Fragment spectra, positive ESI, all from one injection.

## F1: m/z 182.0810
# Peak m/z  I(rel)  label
136.076  100  C8H10NO+ (CH2O2 lost)
165.055  58  C9H9O3+ (NH3 lost)
123.044  30  C7H7O2+ (C2H5NO lost)
182.081  27  C9H12NO3+ precursor
159.013  19
147.044  18  C9H7O2+ (H2O + NH3 lost)
119.049  15  C8H7O+ (CH5NO2 lost)
96.045  5
91.055  5  C7H7+ (C2H5NO3 lost)
87.045  4
Annotation?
Level 2: Tyrosine | C9H11NO3 | [M+H]+ | NC(Cc1ccc(O)cc1)C(=O)O. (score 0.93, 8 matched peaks). Retention 0.6 min.

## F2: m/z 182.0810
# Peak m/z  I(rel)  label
136.076  100  C8H10NO+ (CH2O2 lost)
165.055  53  C9H9O3+ (NH3 lost)
123.044  26  C7H7O2+ (C2H5NO lost)
182.081  25  C9H12NO3+ precursor
147.044  18  C9H7O2+ (H2O + NH3 lost)
164.070  14
119.049  14  C8H7O+ (CH5NO2 lost)
91.055  5  C7H7+ (C2H5NO3 lost)
103.039  5
159.013  4
87.045  4
119.070  3
96.045  3
95.050  2  C6H7O+ (C3H5NO2 lost)
What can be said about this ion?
[M+H]+, C9H11NO3, NC(Cc1ccc(O)cc1)C(=O)O, Tyrosine [level 2]. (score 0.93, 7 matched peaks). Retention 0.8 min.

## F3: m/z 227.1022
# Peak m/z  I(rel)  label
209.092  100  C10H13N2O3+ (H2O lost)
181.097  70  C9H13N2O2+ (CH2O2 lost)
227.102  65  C10H15N2O4+ precursor
84.045  13  C4H6NO+ (C6H9NO3 lost)
116.071  12  C5H10NO2+ (C5H5NO2 lost)
167.082  4
210.095  3
183.013  3
What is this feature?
Formula C10H14N2O4, ion [M+H]+. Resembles PyroGlu-Pro (O=C1CCC(C(=O)N2CCCC2C(=O)O)N1) but not peak for peak; possibly an isomer. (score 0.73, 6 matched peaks). Retention 0.8 min.

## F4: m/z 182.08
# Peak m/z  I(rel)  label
136.076  100  C8H10NO+ (CH2O2 lost)
165.054  54  C9H9O3+ (NH3 lost)
182.081  31  C9H12NO3+ precursor
123.044  29  C7H7O2+ (C2H5NO lost)
147.044  17  C9H7O2+ (H2O + NH3 lost)
119.049  16  C8H7O+ (CH5NO2 lost)
158.976  7
91.055  5  C7H7+ (C2H5NO3 lost)
130.982  5
164.070  5
154.086  3
96.045  3
95.050  2  C6H7O+ (C3H5NO2 lost)
Best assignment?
[M+H]+, C9H11NO3, NC(Cc1ccc(O)cc1)C(=O)O, Tyrosine [level 2]. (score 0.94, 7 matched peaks). Retention 1.0 min.

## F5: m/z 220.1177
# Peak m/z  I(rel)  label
90.055  100  C3H8NO2+ (C6H10O3 lost)
220.118  84  C9H18NO5+ precursor
202.107  54  C9H16NO4+ (H2O lost)
184.097  32  C9H14NO3+ (2 H2O lost)
116.034  17  C4H6NO3+ (piece *C(=O)NCCC(=O)O)
103.076  7  C5H11O2+ (piece *C(O)C(C)(C)CO)
124.076  6  C7H10NO+ (C2H8O4 lost)
142.086  5  C7H12NO2+ (C2H6O3 lost)
85.065  5  C5H9O+ (C4H9NO4 lost)
174.112  4  C8H16NO3+ (CH2O2 lost)
166.086  4  C9H12NO2+ (3 H2O lost)
98.024  3  C4H4NO2+ (C5H14O3 lost)
160.097  3  C7H14NO3+ (piece *CNC(=O)C(O)C(C)(C)CO)
95.050  2  C6H7O+ (C3H11NO4 lost)
What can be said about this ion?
Putatively pantothenic acid (C9H17NO5, [M+H]+): CC(C)(CO)C(O)C(=O)NCCC(=O)O. Retention 1.0 min.

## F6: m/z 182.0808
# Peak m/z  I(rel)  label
136.076  100  C8H10NO+ (CH2O2 lost)
165.054  56  C9H9O3+ (NH3 lost)
182.081  29  C9H12NO3+ precursor
123.044  27  C7H7O2+ (C2H5NO lost)
147.044  18  C9H7O2+ (H2O + NH3 lost)
119.049  13  C8H7O+ (CH5NO2 lost)
158.977  10
130.982  7
91.055  5  C7H7+ (C2H5NO3 lost)
164.070  5
154.086  4
95.049  3  C6H7O+ (C3H5NO2 lost)
96.045  2
Best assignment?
[M+H]+, C9H11NO3, NC(Cc1ccc(O)cc1)C(=O)O, Tyrosine [level 2]. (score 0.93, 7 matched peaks). Retention 1.1 min.

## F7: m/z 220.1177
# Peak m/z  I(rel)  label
90.055  100  C3H8NO2+ (C6H10O3 lost)
220.118  90  C9H18NO5+ precursor
202.107  55  C9H16NO4+ (H2O lost)
184.097  33  C9H14NO3+ (2 H2O lost)
116.034  16  C4H6NO3+ (piece *C(=O)NCCC(=O)O)
103.076  7  C5H11O2+ (piece *C(O)C(C)(C)CO)
124.076  7  C7H10NO+ (C2H8O4 lost)
142.086  5  C7H12NO2+ (C2H6O3 lost)
174.112  4  C8H16NO3+ (CH2O2 lost)
98.024  4  C4H4NO2+ (C5H14O3 lost)
85.065  3  C5H9O+ (C4H9NO4 lost)
166.086  3  C9H12NO2+ (3 H2O lost)
160.097  2  C7H14NO3+ (piece *CNC(=O)C(O)C(C)(C)CO)
Which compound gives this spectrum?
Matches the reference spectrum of pantothenic acid. Formula C9H17NO5, ion [M+H]+, structure C(O)C(C)(C)C(O)C(=O)NCCC(=O)O. Retention 1.1 min.

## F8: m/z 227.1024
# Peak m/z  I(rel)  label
116.071  100  C5H10NO2+ (C5H5NO2 lost)
209.092  79  C10H13N2O3+ (H2O lost)
227.102  66  C10H15N2O4+ precursor
181.097  50  C9H13N2O2+ (CH2O2 lost)
84.045  36  C4H6NO+ (C6H9NO3 lost)
164.100  5
181.050  4  C9H9O4+ (CH6N2 lost)
210.106  3
Best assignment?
Formula C10H14N2O4, ion [M+H]+. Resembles PyroGlu-Pro (O=C(C1CCC(=O)N1)N1CCCC1C(=O)O) but not peak for peak; possibly an isomer. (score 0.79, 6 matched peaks). Retention 1.1 min.

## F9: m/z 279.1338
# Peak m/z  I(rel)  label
279.134  100  C14H19N2O4+ precursor
116.071  94  C5H10NO2+ (C9H9NO2 lost)
136.076  78  C8H10NO+ (C6H9NO3 lost)
149.023  35  C8H5O3+ (C6H14N2O lost)
233.069  21
251.080  15
132.065  12
150.058  9
262.107  8  C14H16NO4+ (NH3 lost)
215.139  7
120.081  7  C8H10N+ (C6H9NO4 lost)
167.034  6
207.054  4
233.130  4
147.045  3  C9H7O2+ (C5H12N2O2 lost)
114.055  2  C5H8NO2+ (C9H11NO2 lost)
261.124  2
Best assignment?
Formula C14H18N2O4, ion [M+H]+. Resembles tyrosyl-proline (NC(Cc1ccc(O)cc1)C(=O)N1CCCC1C(=O)O) but not peak for peak; possibly an isomer. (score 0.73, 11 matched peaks). Retention 1.2 min.

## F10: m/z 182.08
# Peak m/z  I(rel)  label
136.076  100  C8H10NO+ (CH2O2 lost)
165.054  60  C9H9O3+ (NH3 lost)
182.081  29  C9H12NO3+ precursor
123.044  27  C7H7O2+ (C2H5NO lost)
147.044  16  C9H7O2+ (H2O + NH3 lost)
119.049  13  C8H7O+ (CH5NO2 lost)
158.976  12
154.086  9
130.982  7
164.070  6
91.055  5  C7H7+ (C2H5NO3 lost)
126.055  4
108.045  3
95.050  3  C6H7O+ (C3H5NO2 lost)
154.050  3
What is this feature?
Putatively Tyrosine (C9H11NO3, [M+H]+): NC(Cc1ccc(O)cc1)C(=O)O. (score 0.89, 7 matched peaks). Retention 1.2 min.

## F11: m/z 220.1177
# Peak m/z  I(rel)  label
90.055  100  C3H8NO2+ (C6H10O3 lost)
220.117  92  C9H18NO5+ precursor
202.107  57  C9H16NO4+ (H2O lost)
184.097  32  C9H14NO3+ (2 H2O lost)
116.034  16  C4H6NO3+ (piece *C(=O)NCCC(=O)O)
103.076  7  C5H11O2+ (piece *C(O)C(C)(C)CO)
124.076  6  C7H10NO+ (C2H8O4 lost)
174.112  6  C8H16NO3+ (CH2O2 lost)
142.086  5  C7H12NO2+ (C2H6O3 lost)
85.065  4  C5H9O+ (C4H9NO4 lost)
98.024  4  C4H4NO2+ (C5H14O3 lost)
156.102  3  C8H14NO2+ (CH2O2 + H2O lost)
166.086  3  C9H12NO2+ (3 H2O lost)
95.050  2  C6H7O+ (C3H11NO4 lost)
What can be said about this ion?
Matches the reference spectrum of pantothenic acid. Formula C9H17NO5, ion [M+H]+, structure CC(C)(CO)C(O)C(=O)NCCC(=O)O. Retention 1.2 min.

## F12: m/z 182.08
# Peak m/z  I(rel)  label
136.076  100  C8H10NO+ (CH2O2 lost)
165.055  55  C9H9O3+ (NH3 lost)
182.081  42  C9H12NO3+ precursor
123.044  21  C7H7O2+ (C2H5NO lost)
154.086  20
147.044  17  C9H7O2+ (H2O + NH3 lost)
164.070  15
119.049  14  C8H7O+ (CH5NO2 lost)
158.977  11
130.982  8
94.066  6
91.055  5  C7H7+ (C2H5NO3 lost)
95.050  4  C6H7O+ (C3H5NO2 lost)
122.060  2
103.076  2
96.045  2
What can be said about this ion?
[M+H]+ of C9H11NO3. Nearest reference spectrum Tyrosine, NC(Cc1ccc(O)cc1)C(=O)O; the fit is partial, so an isomer is as likely. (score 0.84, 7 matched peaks). Retention 1.3 min.

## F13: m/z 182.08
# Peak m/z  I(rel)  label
136.076  100  C8H10NO+ (CH2O2 lost)
182.081  62  C9H12NO3+ precursor
165.054  54  C9H9O3+ (NH3 lost)
164.070  28
123.044  27  C7H7O2+ (C2H5NO lost)
147.044  15  C9H7O2+ (H2O + NH3 lost)
119.049  10  C8H7O+ (CH5NO2 lost)
158.976  9
91.055  7  C7H7+ (C2H5NO3 lost)
122.061  6
154.087  3
154.050  3
111.081  3
137.059  3
112.967  2
95.050  2  C6H7O+ (C3H5NO2 lost)
130.982  2
What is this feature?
Putatively Tyrosine (C9H11NO3, [M+H]+): NC(Cc1ccc(O)cc1)C(=O)O. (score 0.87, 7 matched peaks). Retention 1.6 min.

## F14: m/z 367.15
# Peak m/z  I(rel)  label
367.149  100  C17H23N2O7+ precursor
247.107  41  C13H15N2O3+ (C4H8O4 lost)
230.081  29  C13H12NO3+ (C4H11NO4 lost)
229.097  25  C13H13N2O2+ (C4H10O5 lost)
332.111  18
276.122  15
188.070  15
349.139  14  C17H21N2O6+ (H2O lost)
258.112  13
144.080  12  C10H10N+
156.081  12
350.123  11  C17H20NO7+ (NH3 lost)
205.097  11  C11H13N2O2+ (C6H10O5 lost)
202.086  9
296.092  4
271.107  4
314.103  4
331.128  3  C17H19N2O5+ (2 H2O lost)
What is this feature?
Formula C17H22N2O7, ion [M+H]+. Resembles Tryptophan 2-C-mannoside (NC(Cc1c(C2OC(CO)C(O)C(O)C2O)[nH]c2ccccc12)C(=O)O) but not peak for peak; possibly an isomer. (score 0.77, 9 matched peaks). Retention 2.0 min.

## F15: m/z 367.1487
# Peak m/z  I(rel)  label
367.149  100  C17H23N2O7+ precursor
230.081  27  C13H12NO3+ (C4H11NO4 lost)
350.122  19  C17H20NO7+ (NH3 lost)
247.107  18  C13H15N2O3+ (C4H8O4 lost)
229.097  18  C13H13N2O2+ (C4H10O5 lost)
258.112  9
349.141  9
331.130  8  C17H19N2O5+ (2 H2O lost)
144.081  8  C10H10N+
205.097  7  C11H13N2O2+ (C6H10O5 lost)
202.085  6
276.123  6
285.919  5
188.071  5
182.081  4
258.046  4
253.145  4
190.047  4
Which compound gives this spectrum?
Tentative: Tryptophan 2-C-mannoside (C17H22N2O7, [M+H]+), NC(Cc1c(C2OC(CO)C(O)C(O)C2O)[nH]c2ccccc12)C(=O)O, or a close isomer. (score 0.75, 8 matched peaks). Retention 2.3 min.

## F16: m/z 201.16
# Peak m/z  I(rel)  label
145.133  100  C7H17N2O+ (piece *NCCCCCNC(C)=O)
201.160  55  C10H21N2O2+ precursor
86.097  50  C5H12N+ (C5H9NO2 lost)
128.107  45  C7H14NO+ (C3H7NO lost)
159.149  29  C8H19N2O+ (C2H2O lost)
142.123  25  C8H16NO+ (piece *CCCCCNC(=O)CC)
127.087  5
183.064  5
173.092  5
183.149  4  C10H19N2O+ (H2O lost)
155.070  3
123.081  3
139.039  3
137.059  3
155.082  2
Best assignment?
[M+H]+ of C10H20N2O2; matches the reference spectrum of CCC(=O)NCCCCCNC(C)=O. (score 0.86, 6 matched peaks). Retention 2.3 min.

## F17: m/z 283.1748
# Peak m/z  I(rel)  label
89.060  100  C4H9O2+ (piece *CCOCCO)
133.086  70  C6H13O3+ (piece *CCOCCOCCO)
283.175  28  C12H27O7+ precursor
177.112  17  C8H17O4+ (piece *CCOCCOCCOCCO)
239.149  4  C10H23O6+ (C2H4O lost)
195.123  4  C8H19O5+ (piece *OCCOCCOCCOCCO)
Which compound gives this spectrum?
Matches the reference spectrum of Hexaethylene glycol. Formula C12H26O7, ion [M+H]+, structure C(COCCOCCO)OCCOCCOCCO. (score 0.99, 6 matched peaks). Retention 2.5 min.

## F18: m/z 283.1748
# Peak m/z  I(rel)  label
89.060  100  C4H9O2+ (piece *CCOCCO)
133.086  74  C6H13O3+ (piece *CCOCCOCCO)
283.175  32  C12H27O7+ precursor
177.112  21  C8H17O4+ (piece *CCOCCOCCOCCO)
195.123  5  C8H19O5+ (piece *OCCOCCOCCOCCO)
239.149  5  C10H23O6+ (C2H4O lost)
What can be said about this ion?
Neutral formula C12H26O7 ([M+H]+); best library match Hexaethylene glycol, SMILES O(CCO)CCOCCOCCOCCOCCO. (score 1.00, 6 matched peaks). Retention 2.6 min.

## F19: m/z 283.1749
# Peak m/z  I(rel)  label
89.060  100  C4H9O2+ (piece *CCOCCO)
133.086  74  C6H13O3+ (piece *CCOCCOCCO)
283.175  31  C12H27O7+ precursor
177.112  20  C8H17O4+ (piece *CCOCCOCCOCCO)
195.122  5  C8H19O5+ (piece *OCCOCCOCCOCCO)
239.149  5  C10H23O6+ (C2H4O lost)
Annotation?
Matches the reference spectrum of Hexaethylene glycol. Formula C12H26O7, ion [M+H]+, structure OCCOCCOCCOCCOCCOCCO. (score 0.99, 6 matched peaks). Retention 2.7 min.

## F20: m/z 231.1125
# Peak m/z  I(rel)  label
158.096  100  C11H12N+ (C2H3NO2 lost)
214.086  50  C13H12NO2+ (NH3 lost)
188.070  41  C11H10NO2+ (C2H5N lost)
231.113  38  C13H15N2O2+ precursor
130.065  15  C9H8N+ indolylmethyl (quinolinium)
168.081  13  C12H10N+ (CH5NO2 lost)
144.081  6  C10H10N+ (C3H5NO2 lost)
146.060  6  C9H8NO+ (C4H7NO lost)
154.065  5  C11H8N+ (C2H7NO2 lost)
185.107  3  C12H13N2+ (CH2O2 lost)
102.056  3  C4H8NO2+ (C9H7N lost)
187.122  3  C12H15N2+ (CO2 lost)
Identity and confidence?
Tetrahydroharman-3-carboxylic acid, C13H14N2O2, [M+H]+, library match (level 2). SMILES CC1NC(C(=O)O)Cc2c1[nH]c1ccccc21. Retention 2.7 min.

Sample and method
Sample origin: Homo sapiens
Acquired on: Q Exactive
Method: Q Exactive
Material: feces
Data set: AMG SeedGrant
